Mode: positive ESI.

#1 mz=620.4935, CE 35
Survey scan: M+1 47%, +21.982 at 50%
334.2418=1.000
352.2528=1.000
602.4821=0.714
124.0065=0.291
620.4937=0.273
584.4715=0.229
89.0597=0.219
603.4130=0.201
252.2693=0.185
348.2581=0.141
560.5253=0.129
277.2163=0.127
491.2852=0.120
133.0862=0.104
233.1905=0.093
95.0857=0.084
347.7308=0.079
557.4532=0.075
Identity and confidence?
Ion C34H70NO6S+, likely [M+H]+ of C34H69NO6S; structure open. Class: Fatty Acyls. Elutes at 4.4 min.
Ranked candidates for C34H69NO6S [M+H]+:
  Sulfobacin A, CC(C)CCCCCCCCCCCC(O)CC(=O)NC(CS(=O)(=O)O)C(O)CCCCCCCCCCCC(C)C 0.30
  CCCCCCCCCCCCCCCC(O)C(=O)NC(CS(=O)(=O)O)C(O)CCCCCCCCCCCCCC 0.16
  none of these 0.54

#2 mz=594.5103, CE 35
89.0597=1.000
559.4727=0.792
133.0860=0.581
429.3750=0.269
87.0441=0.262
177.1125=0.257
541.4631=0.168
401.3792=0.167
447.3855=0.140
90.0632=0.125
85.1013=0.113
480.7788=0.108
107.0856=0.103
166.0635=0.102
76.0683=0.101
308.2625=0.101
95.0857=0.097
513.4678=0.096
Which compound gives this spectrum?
Ion C36H68NO5+, likely [M+NH4]+ of C36H64O5; structure open. Elutes at 4.5 min.

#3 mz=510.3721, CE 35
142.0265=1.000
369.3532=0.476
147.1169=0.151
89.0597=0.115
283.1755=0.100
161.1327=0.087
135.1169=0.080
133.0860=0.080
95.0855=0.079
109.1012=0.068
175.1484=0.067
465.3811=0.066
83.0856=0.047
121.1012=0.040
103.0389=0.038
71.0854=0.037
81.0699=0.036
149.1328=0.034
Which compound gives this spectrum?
[M+H]+ of C29H52NO4P; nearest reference C(C)(CCCC(C)C)C1CCC2C3CC=C4CC(OP(=O)(O)OCCN)CCC4(C)C3CCC12C, or a close isomer. Elutes at 3.9 min.

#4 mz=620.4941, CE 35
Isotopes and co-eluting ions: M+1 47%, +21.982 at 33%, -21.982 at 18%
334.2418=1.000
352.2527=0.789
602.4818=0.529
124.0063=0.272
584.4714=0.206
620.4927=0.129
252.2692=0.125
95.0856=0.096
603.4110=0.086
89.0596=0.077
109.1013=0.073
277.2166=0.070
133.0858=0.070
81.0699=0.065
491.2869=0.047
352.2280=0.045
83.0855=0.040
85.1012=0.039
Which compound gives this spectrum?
Ion C34H70NO6S+, likely [M+H]+ of C34H69NO6S; structure open. Class: Fatty Acyls. Elutes at 4.1 min.
Ranked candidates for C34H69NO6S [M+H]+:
  Sulfobacin A, CC(C)CCCCCCCCCCCC(O)CC(=O)NC(CS(=O)(=O)O)C(O)CCCCCCCCCCCC(C)C 0.30
  CCCCCCCCCCCCCCCC(O)C(=O)NC(CS(=O)(=O)O)C(O)CCCCCCCCCCCCCC 0.16
  none of these 0.54

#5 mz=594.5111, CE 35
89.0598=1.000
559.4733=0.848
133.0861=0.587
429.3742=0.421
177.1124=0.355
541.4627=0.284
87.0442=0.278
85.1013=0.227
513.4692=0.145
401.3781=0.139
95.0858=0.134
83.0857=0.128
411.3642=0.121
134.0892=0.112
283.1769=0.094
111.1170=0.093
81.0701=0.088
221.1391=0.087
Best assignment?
Ion C36H68NO5+, likely [M+NH4]+ of C36H64O5; structure open. Elutes at 4.5 min.

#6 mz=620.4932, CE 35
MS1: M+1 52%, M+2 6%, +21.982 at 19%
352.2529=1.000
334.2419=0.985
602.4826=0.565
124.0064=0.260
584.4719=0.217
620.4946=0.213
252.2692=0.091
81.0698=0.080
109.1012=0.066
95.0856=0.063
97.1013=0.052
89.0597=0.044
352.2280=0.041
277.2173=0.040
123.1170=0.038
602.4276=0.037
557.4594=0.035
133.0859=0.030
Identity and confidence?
Ion C34H70NO6S+, likely [M+H]+ of C34H69NO6S; structure open. Elutes at 4.3 min.
Ranked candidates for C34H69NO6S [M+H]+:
  Sulfobacin A, CC(C)CCCCCCCCCCCC(O)CC(=O)NC(CS(=O)(=O)O)C(O)CCCCCCCCCCCC(C)C 0.54
  CCCCCCCCCCCCCCCC(O)C(=O)NC(CS(=O)(=O)O)C(O)CCCCCCCCCCCCCC 0.09
  none of these 0.37

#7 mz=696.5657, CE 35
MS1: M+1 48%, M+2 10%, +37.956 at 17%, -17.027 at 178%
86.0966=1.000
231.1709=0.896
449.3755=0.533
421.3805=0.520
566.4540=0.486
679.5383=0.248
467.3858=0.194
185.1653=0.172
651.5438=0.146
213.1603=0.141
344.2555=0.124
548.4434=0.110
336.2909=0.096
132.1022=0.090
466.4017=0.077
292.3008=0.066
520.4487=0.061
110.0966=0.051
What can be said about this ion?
Ion C38H74N5O6+, likely [M+NH4]+ of C38H70N4O6; structure open. Elutes at 4.2 min.

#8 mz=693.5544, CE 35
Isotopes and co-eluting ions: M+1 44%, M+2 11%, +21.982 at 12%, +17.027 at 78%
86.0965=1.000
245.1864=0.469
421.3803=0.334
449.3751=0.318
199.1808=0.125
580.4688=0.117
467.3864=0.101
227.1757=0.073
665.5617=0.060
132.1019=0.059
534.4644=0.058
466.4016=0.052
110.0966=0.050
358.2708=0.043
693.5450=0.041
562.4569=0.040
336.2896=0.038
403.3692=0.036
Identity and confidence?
Ion C39H73N4O6+, likely [M+H]+ of C39H72N4O6; structure open. Elutes at 4.2 min.

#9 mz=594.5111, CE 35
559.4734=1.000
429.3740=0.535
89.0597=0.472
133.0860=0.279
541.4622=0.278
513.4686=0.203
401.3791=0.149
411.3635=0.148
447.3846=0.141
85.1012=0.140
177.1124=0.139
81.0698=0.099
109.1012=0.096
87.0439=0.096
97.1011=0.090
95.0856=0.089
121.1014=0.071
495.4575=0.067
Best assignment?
Ion C36H68NO5+, likely [M+NH4]+ of C36H64O5; structure open. Elutes at 4.4 min.

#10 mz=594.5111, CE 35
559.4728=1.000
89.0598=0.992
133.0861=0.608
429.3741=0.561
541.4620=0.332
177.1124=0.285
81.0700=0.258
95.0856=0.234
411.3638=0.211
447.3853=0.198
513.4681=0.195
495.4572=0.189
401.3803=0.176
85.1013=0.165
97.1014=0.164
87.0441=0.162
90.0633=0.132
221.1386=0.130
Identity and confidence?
Ion C36H68NO5+, likely [M+NH4]+ of C36H64O5; structure open. Elutes at 4.3 min.

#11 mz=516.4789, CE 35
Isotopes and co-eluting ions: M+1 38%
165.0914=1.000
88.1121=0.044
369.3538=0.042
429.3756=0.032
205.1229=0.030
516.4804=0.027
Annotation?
Best ion formula, uncertain: C34H62NO2+. Elutes at 4.7 min.

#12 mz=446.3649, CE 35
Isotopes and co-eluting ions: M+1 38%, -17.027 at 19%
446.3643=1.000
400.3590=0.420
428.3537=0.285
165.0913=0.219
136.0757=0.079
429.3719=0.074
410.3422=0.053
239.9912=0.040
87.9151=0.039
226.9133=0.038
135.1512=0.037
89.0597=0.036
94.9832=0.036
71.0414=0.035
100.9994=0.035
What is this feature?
Composition C28H48NO3+; not identified further. Elutes at 4.1 min.

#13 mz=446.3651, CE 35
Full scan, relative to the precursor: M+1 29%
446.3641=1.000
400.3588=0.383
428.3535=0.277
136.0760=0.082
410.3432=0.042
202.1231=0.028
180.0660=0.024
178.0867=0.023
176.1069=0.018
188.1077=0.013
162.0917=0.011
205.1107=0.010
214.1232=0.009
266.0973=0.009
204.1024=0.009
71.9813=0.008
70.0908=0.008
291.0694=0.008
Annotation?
Formula C28H47NO3 ([M+H]+), rings plus double bonds: 6. No structure assigned. Elutes at 3.7 min.

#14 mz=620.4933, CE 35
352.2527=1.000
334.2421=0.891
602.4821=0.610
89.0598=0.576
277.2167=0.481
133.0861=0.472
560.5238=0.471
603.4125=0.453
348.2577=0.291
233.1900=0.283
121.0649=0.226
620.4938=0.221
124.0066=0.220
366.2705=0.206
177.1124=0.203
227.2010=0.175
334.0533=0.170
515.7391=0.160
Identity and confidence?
Ion C34H70NO6S+, likely [M+H]+ of C34H69NO6S; structure open. Class: Fatty Acyls. Elutes at 4.4 min.
Ranked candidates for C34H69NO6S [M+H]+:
  Sulfobacin A, CC(C)CCCCCCCCCCCC(O)CC(=O)NC(CS(=O)(=O)O)C(O)CCCCCCCCCCCC(C)C 0.30
  CCCCCCCCCCCCCCCC(O)C(=O)NC(CS(=O)(=O)O)C(O)CCCCCCCCCCCCCC 0.16
  none of these 0.54

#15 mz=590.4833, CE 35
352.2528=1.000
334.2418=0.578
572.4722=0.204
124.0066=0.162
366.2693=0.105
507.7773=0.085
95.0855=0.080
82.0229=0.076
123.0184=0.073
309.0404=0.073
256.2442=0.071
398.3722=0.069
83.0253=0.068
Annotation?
Ion C33H68NO5S+, likely [M+H]+ of C33H67NO5S; structure open. Class: Fatty Acyls. Elutes at 4.6 min.
Ranked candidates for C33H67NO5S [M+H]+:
  2-(hexadecanoylamino)-3-hydroxyheptadecane-1-sulfonic acid, CCCCCCCCCCCCCCCC(=O)NC(CS(=O)(=O)O)C(O)CCCCCCCCCCCCCC 0.46
  CC(C)CCCCCCCCCCCCC(=O)NC(CS(=O)(=O)O)C(O)CCCCCCCCCCCC(C)C (in silico) 0.04
  none of these 0.50

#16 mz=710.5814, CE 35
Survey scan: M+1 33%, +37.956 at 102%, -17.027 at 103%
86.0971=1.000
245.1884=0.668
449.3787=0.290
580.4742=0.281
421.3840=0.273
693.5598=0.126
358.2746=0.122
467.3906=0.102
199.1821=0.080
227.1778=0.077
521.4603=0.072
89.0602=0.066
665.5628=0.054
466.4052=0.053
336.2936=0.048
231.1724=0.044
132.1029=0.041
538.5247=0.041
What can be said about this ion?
Composition C39H76N5O6+; not identified further. This ion alone may not settle the call. Elutes at 4.4 min.

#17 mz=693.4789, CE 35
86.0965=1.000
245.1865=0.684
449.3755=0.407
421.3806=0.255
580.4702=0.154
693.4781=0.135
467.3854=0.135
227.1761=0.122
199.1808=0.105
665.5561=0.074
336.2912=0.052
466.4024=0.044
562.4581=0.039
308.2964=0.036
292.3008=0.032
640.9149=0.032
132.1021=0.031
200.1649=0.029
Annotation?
Unknown. Elutes at 4.4 min.

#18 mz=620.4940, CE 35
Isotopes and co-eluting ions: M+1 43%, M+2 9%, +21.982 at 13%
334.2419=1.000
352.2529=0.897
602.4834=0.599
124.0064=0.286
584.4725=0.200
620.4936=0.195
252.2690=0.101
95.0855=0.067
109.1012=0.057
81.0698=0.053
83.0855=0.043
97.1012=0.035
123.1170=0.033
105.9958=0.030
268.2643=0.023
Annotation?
Composition C34H70NO6S+; not identified further. Class: Fatty Acyls. Elutes at 4.2 min.

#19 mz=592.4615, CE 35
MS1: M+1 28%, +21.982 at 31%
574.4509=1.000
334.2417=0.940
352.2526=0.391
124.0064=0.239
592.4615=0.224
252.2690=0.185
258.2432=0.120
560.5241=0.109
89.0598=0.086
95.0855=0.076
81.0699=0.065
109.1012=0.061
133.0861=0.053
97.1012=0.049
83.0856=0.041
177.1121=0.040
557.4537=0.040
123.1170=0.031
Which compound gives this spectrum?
Ion C32H66NO6S+, likely [M+H]+ of C32H65NO6S; structure open. Class: Fatty Acyls. Elutes at 3.8 min.
Ranked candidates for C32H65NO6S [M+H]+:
  CC(C)CCCCCCCCCCCC(O)C(CS(=O)(=O)O)NC(=O)C(O)CCCCCCCCCCC(C)C 0.23
  CCCCCCCCCCCCCCC(O)C(CS(=O)(=O)O)NC(=O)C(O)CCCCCCCCCCCCC 0.03
  none of these 0.74

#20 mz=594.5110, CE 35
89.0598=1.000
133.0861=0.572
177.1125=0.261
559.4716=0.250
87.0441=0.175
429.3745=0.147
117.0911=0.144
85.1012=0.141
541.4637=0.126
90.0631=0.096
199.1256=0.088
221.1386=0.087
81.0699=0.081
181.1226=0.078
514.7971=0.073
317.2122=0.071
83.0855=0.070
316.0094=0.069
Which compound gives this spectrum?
Ion C36H68NO5+, likely [M+NH4]+ of C36H64O5; structure open. Elutes at 4.6 min.

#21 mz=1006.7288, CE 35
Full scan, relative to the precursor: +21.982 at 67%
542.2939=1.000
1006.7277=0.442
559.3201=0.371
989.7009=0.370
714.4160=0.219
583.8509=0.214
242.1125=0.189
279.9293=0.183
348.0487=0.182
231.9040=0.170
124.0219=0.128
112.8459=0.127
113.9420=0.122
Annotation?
Unassigned. Elutes at 5.0 min.

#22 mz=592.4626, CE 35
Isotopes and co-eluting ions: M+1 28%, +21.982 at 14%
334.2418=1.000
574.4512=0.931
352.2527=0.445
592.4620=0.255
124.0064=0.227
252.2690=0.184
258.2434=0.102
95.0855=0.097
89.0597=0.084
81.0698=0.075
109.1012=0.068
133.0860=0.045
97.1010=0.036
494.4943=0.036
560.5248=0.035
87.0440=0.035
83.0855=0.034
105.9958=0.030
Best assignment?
Ion C32H66NO6S+, likely [M+H]+ of C32H65NO6S; structure open. Elutes at 3.9 min.
Ranked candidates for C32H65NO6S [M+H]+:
  CC(C)CCCCCCCCCCCC(O)C(CS(=O)(=O)O)NC(=O)C(O)CCCCCCCCCCC(C)C 0.23
  CCCCCCCCCCCCCCC(O)C(CS(=O)(=O)O)NC(=O)C(O)CCCCCCCCCCCCC 0.03
  none of these 0.74

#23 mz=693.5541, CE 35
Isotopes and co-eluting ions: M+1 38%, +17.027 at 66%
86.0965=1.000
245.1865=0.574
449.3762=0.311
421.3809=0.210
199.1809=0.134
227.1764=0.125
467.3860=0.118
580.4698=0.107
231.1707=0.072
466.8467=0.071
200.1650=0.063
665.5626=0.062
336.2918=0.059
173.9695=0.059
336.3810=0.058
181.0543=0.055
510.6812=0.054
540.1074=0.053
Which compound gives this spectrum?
Ion C39H73N4O6+, likely [M+H]+ of C39H72N4O6; structure open. Class: Peptidomimetics. Elutes at 4.4 min.

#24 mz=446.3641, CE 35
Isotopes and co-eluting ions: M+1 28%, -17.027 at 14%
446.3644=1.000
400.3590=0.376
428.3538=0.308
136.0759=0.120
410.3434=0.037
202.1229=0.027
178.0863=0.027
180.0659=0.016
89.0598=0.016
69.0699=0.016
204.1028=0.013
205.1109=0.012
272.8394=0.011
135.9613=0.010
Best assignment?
C28H48NO3+ fits the precursor and fragments; [M+H]+ of C28H47NO3. Structure not assigned. Elutes at 3.8 min.

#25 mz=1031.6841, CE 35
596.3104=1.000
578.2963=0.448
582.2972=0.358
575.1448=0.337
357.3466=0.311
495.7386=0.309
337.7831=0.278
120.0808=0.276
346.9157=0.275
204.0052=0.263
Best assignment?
Unassigned. Elutes at 4.6 min.

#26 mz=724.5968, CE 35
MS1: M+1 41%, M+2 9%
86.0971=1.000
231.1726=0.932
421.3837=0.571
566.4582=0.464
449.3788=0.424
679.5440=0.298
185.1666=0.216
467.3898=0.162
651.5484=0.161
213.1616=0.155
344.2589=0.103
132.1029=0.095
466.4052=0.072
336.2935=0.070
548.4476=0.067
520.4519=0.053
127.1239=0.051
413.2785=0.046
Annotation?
Unassigned. Elutes at 4.2 min.

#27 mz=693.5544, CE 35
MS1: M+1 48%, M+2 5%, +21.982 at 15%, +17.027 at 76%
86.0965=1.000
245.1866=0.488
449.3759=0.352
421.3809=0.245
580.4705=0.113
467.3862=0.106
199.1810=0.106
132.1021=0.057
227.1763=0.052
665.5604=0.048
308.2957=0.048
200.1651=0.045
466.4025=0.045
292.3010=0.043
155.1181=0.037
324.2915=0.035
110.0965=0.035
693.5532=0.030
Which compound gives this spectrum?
Ion C39H73N4O6+, likely [M+H]+ of C39H72N4O6; structure open. Class: Peptidomimetics. Elutes at 4.3 min.

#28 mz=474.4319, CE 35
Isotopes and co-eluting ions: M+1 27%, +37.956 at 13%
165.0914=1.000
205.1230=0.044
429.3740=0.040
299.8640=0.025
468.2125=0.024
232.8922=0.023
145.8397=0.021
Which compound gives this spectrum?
Best ion formula, uncertain: C31H56NO2+. Elutes at 4.8 min.

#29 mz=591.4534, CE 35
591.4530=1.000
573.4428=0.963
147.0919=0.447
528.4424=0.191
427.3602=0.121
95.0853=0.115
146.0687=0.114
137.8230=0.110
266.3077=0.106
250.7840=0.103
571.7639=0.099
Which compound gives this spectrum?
Precursor ion composition C38H59N2O3+; no structure assigned. Elutes at 4.9 min.

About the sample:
Organism or sample type: Homo sapiens
Instrument: Obitrap ID-X Tribrid
Material: tibial bone
Clinical group: deceased body donor
Decomposition stage: Skeletonised
Method: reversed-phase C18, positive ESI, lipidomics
Time: 219 days post-mortem
Data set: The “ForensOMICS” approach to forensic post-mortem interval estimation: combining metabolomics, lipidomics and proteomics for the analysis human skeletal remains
